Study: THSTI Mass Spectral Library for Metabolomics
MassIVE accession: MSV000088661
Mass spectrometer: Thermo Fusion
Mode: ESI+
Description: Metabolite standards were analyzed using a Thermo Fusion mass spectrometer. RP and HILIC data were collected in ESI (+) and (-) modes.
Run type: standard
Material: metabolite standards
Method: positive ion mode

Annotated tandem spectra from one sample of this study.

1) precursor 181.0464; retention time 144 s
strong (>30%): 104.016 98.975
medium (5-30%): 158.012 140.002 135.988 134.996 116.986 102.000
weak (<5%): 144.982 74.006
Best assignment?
Not annotated.

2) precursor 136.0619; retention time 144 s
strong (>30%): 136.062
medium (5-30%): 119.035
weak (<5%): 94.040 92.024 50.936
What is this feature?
Ion formula C5H6N5+; adduct and structure open. Confidence 1.00.
Fragment ions: 136.062 precursor; 119.035 C5H3N4+; 94.040 C4H4N3+; 92.024 C4H2N3+

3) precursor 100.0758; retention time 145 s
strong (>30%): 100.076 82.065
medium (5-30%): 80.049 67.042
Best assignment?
Ion formula C5H10NO+; adduct and structure open. Confidence 1.00.
Fragment ions: 100.076 precursor; 82.065 C5H8N+
Possible structures for C5H9NO [M+H]+ (probability): 2,3,4,5-tetrahydropyridin-3-ol, OC1CCC=NC1 (14%); 2-(prop-2-ynylamino)ethanol, C#CCNCCO (5%); 3,4-dihydro-2H-pyrrol-2-ylmethanol, OCC1CCC=N1 (3%); something else (78%)

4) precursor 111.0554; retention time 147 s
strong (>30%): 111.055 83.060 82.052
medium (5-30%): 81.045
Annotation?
C5H7N2O+; most likely C5H6N2O as [M+H]+. No structure assigned. Confidence 1.00.
Fragment ions: 111.055 precursor; 83.060 C4H7N2+; 81.045 C4H5N2+
Possible structures for C5H6N2O [M+H]+ (probability): Imidazole-4-acetaldehyde, O=CCc1c[nH]cn1 (54%); something else (46%)

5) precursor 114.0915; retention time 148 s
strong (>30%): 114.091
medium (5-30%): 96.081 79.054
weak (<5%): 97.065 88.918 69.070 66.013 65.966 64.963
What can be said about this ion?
Ion formula C6H12NO+; adduct and structure open. Confidence 1.00.
Fragment ions: 114.091 precursor; 97.065 C6H9O+; 96.081 C6H10N+; 79.054 C6H7+; 69.070 C5H9+

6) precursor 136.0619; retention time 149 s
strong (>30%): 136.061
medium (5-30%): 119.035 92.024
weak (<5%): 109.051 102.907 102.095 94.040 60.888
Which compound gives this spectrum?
Ion formula C5H6N5+; adduct and structure open. Confidence 1.00.
Fragment ions: 136.061 precursor; 119.035 C5H3N4+; 109.051 C4H5N4+; 94.040 C4H4N3+; 92.024 C4H2N3+

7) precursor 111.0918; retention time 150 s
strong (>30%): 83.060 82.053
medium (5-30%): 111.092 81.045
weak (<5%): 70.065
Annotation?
Ion formula C6H11N2+; adduct and structure open. Confidence 1.00.
Fragment ions: 111.092 precursor; 83.060 C4H7N2+; 81.045 C4H5N2+

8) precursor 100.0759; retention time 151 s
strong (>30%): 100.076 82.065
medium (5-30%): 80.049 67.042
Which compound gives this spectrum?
Ion formula C5H10NO+; adduct and structure open. Confidence 1.00.
Fragment ions: 100.076 precursor; 82.065 C5H8N+
Possible structures for C5H9NO [M+H]+ (probability): 2,3,4,5-tetrahydropyridin-3-ol, OC1CCC=NC1 (14%); 2-(prop-2-ynylamino)ethanol, C#CCNCCO (5%); 3,4-dihydro-2H-pyrrol-2-ylmethanol, OCC1CCC=N1 (3%); something else (78%)

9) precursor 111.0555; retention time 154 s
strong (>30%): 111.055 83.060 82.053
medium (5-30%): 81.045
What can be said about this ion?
C5H7N2O+; most likely C5H6N2O as [M+H]+. No structure assigned. Confidence 1.00.
Fragment ions: 111.055 precursor; 83.060 C4H7N2+; 81.045 C4H5N2+
Possible structures for C5H6N2O [M+H]+ (probability): Imidazole-4-acetaldehyde, O=CCc1c[nH]cn1 (54%); something else (46%)

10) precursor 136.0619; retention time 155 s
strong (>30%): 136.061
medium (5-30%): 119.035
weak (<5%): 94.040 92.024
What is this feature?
Ion formula C5H6N5+; adduct and structure open. Confidence 1.00.
Fragment ions: 136.061 precursor; 119.035 C5H3N4+; 94.040 C4H4N3+; 92.024 C4H2N3+

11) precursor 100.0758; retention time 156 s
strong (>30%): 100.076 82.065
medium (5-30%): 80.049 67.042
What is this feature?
Ion formula C5H10NO+; adduct and structure open. Confidence 1.00.
Fragment ions: 100.076 precursor; 82.065 C5H8N+
Possible structures for C5H9NO [M+H]+ (probability): 2,3,4,5-tetrahydropyridin-3-ol, OC1CCC=NC1 (14%); 2-(prop-2-ynylamino)ethanol, C#CCNCCO (5%); 3,4-dihydro-2H-pyrrol-2-ylmethanol, OCC1CCC=N1 (3%); something else (78%)

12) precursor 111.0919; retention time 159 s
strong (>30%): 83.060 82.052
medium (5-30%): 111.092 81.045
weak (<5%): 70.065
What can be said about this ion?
Ion formula C6H11N2+; adduct and structure open. Confidence 1.00.
Fragment ions: 111.092 precursor; 83.060 C4H7N2+; 81.045 C4H5N2+
